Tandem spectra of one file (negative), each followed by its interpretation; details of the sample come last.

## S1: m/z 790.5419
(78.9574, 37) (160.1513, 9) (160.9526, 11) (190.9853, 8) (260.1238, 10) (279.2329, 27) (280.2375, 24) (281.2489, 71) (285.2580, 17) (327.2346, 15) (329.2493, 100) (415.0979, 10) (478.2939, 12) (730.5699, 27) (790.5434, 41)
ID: C45H77NO8P-; most likely C45H78NO8P as [M-H]-. No structure assigned. RT = 8.6 min Energy setting: 40.
Fragment ions: 160.9526 = C3NO5P-•; 279.2329 = C18H31O2-; 281.2489 = C18H33O2-; 285.2580 = C21H33-; 478.2939 = C23H45NO7P-; 790.5434 = C45H77NO8P- precursor

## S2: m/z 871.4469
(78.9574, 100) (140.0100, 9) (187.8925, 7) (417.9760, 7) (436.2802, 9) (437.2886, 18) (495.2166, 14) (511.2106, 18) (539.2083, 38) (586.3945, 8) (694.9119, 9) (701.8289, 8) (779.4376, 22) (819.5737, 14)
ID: Not annotated. RT = 8.7 min Energy setting: 40.

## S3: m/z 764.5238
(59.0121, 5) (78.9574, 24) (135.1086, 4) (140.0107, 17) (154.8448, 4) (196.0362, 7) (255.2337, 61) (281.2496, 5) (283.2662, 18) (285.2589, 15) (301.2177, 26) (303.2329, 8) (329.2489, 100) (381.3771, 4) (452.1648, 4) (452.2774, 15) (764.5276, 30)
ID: phosphatidylethanolamine; PE 16:0_22:5; C43H76NO8P; [M-H]-. RT = 8.7 min Energy setting: 40.
Fragment ions: 140.0107 = C2H7NO4P-; 285.2589 = C21H33-; 301.2177 = C20H29O2-; 303.2329 = C20H31O2-; 329.2489 = C22H33O2-; 452.2774 = C21H43NO7P-; 764.5276 = C43H75NO8P- precursor

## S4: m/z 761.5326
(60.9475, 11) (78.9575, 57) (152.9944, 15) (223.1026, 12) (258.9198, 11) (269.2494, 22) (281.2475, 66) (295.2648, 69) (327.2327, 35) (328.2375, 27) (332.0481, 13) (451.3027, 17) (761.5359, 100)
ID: Head-group and chain ions give phosphatidylglycerol (or its isomer BMP): PG 17:0_18:1, C41H79O10P, [M-H]-. RT = 8.7 min Energy setting: 40.
Fragment ions: 281.2475 = C18H33O2-; 327.2327 = C22H31O2-; 761.5359 = C41H78O10P- precursor

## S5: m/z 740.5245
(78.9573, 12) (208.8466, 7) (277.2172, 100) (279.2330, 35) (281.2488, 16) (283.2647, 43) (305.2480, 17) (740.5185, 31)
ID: C41H75NO8P-; most likely C41H76NO8P as [M-H]-. No structure assigned. RT = 8.8 min Energy setting: 40.
Fragment ions: 277.2172 = C18H29O2-; 279.2330 = C18H31O2-; 281.2488 = C18H33O2-; 283.2647 = C18H35O2-; 305.2480 = C20H33O2-; 740.5185 = C41H75NO8P- precursor

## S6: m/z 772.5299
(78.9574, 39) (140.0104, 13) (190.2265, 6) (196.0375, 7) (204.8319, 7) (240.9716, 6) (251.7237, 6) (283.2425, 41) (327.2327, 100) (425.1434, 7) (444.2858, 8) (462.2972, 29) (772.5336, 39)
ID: C45H75NO7P-; most likely C45H76NO7P as [M-H]-. No structure assigned. RT = 8.8 min Energy setting: 40.
Fragment ions: 140.0104 = C6H4O4-•; 196.0375 = C5H11NO5P-; 283.2425 = C21H31-; 327.2327 = C22H31O2-; 462.2972 = C23H45NO6P-; 772.5336 = C45H75NO7P- precursor

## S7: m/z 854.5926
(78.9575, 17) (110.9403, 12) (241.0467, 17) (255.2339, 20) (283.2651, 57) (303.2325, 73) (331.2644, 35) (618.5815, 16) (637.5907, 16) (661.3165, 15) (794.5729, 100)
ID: Level 3: PC 38:4 | C46H84NO8P | [M+HCOO]-. RT = 9.0 min Energy setting: 40.
Fragment ions: 303.2325 = C20H31O2-; 331.2644 = C22H35O2-; 618.5815 = C40H76NO3-; 637.5907 = C44H77O2-

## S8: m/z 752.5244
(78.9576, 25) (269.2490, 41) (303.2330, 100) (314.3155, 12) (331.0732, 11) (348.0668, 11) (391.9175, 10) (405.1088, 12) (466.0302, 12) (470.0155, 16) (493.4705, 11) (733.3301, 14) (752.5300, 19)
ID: C42H75NO8P-; most likely C42H76NO8P as [M-H]-. No structure assigned. RT = 9.0 min Energy setting: 40.
Fragment ions: 269.2490 = C17H33O2-; 303.2330 = C20H31O2-; 331.0732 = C17H16O5P-; 752.5300 = C42H75NO8P- precursor

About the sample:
Source: Mus musculus
MS platform: Thermo Q Exactive Plus Orbitrap
Genotype: Fgf21 floxed control (wild type)
Method: negative ion mode, reversed phase C18
Material: heart
Time: 2 weeks post-surgery
Treatment: transverse aortic constriction
This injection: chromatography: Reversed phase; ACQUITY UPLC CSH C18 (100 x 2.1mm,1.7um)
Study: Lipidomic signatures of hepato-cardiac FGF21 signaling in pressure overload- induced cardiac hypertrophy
